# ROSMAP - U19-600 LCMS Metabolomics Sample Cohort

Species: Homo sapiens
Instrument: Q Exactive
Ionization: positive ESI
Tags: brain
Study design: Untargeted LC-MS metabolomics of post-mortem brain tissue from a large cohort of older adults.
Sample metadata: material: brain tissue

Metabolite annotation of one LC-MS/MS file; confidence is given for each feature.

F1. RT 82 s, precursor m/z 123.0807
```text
> 56.9656 11
> 67.0549 26 C5H7+ (C3H4O lost)
> 70.0133 9
> 79.0185 67 C5H3O+ (C3H8 lost)
> 79.0549 9 C6H7+ (C2H4O lost)
> 80.0501 12
> 81.0705 9 C6H9+ (C2H2O lost)
> 88.0237 36
> 93.0703 14 C7H9+ (CH2O lost)
> 95.0496 16 C6H7O+ (C2H4 lost)
> 95.0860 32 C7H11+ (CO lost)
> 96.0448 12
> 100.0248 18
> 123.0807 100 precursor
```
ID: Likely formula C8H10O ([M+H]+, ion C8H11O+).

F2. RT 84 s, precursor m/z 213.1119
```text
> 88.0763 52
> 93.0705 18 C7H9+
> 107.0859 32 C8H11+
> 121.1016 16 C9H13+ (C2H4O4 lost)
> 131.0858 23 C10H11+ (CH6O4 lost)
> 135.0806 15 C9H11O+ (C2H6O3 lost)
> 149.0963 31 C10H13O+ (CH2O2 + H2O lost)
> 151.0753 36 C9H11O2+ (C2H6O2 lost)
> 169.0859 100 C9H13O3+ (C2H4O lost)
> 170.1179 15
> 172.9523 25
> 177.0910 33 C11H13O2+ (2 H2O lost)
> 195.1016 78 C11H15O3+ (H2O lost)
> 213.1101 38
```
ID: Likely formula C11H16O4 ([M+H]+, ion C11H17O4+).
Chance of each structure for C11H16O4 [M+H]+: Piterrione D, CC(=O)CCC1=C(CC(C)O)C(=O)OC1: 0.14; 6,7-dihydroxy-2-propyl-2,4-octadien-4-olide, CCCC1=CC(=CC(O)C(C)O)OC1=O: 0.04; not listed: 0.82

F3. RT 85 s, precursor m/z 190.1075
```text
> 81.0705 17 C6H9+
> 84.0450 9
> 105.9634 22
> 109.0653 20 C7H9O+ (CH7NO3 lost)
> 111.0444 12 C6H7O2+ (C2H9NO2 lost)
> 121.9664 11
> 127.0755 17 C7H11O2+ (CH5NO2 lost)
> 130.0501 27
> 137.0598 100 C8H9O2+ (2 H2O + NH3 lost)
> 155.0703 51 C8H11O3+ (H2O + NH3 lost)
> 166.9877 10
> 167.9773 9
> 173.0810 81 C8H13O4+ (NH3 lost)
> 174.0847 10
```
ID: Composition C8H16NO4+; not identified further.

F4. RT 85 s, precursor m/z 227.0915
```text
> 85.0654 100 C5H9O+
> 105.9352 23
> 107.0859 26 C8H11+
> 123.0807 93 C8H11O+
> 128.9508 45
> 140.0468 29 C7H8O3+•
> 149.0960 43 C10H13O+ (CH2O4 lost)
> 155.0704 60 C8H11O3+ (C3H4O2 lost)
> 163.9402 79
> 165.0913 51 C10H13O2+ (CH2O3 lost)
> 166.1227 33
> 181.0496 54 C9H9O4+ (C2H6O lost)
> 186.9564 23
> 187.9167 27
```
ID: Likely formula C11H14O5 ([M+H]+, ion C11H15O5+). Likely class: Organooxygen compounds.
Chance of each structure for C11H14O5 [M+H]+: COc1cc(C(=O)CCO)cc(OC)c1O: 0.08; 3-hydroxy-1-(2-hydroxy-4,5-dimethoxyphenyl)propan-1-one, COc1cc(O)c(C(=O)CCO)cc1OC: 0.03; not listed: 0.89

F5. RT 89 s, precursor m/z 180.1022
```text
> 85.0290 2
> 103.0546 2
> 111.9687 22
> 112.9671 5
> 120.0810 100 C8H10N+ phenylalanine immonium
> 121.0650 4
> 121.0843 11
> 129.9790 5
> 139.9633 6
> 157.9738 3
> 180.1019 5 precursor
```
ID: C10H13NO2, seen as [M+H]+; assigned to Methyl l-phenylalaninate, COC(=O)C(N)Cc1ccccc1. Likely class: Carboxylic acids and derivatives.
Chance of each structure for C10H13NO2 [M+H]+: Methyl l-phenylalaninate, COC(=O)C(N)Cc1ccccc1: 0.99; not listed: 0.01
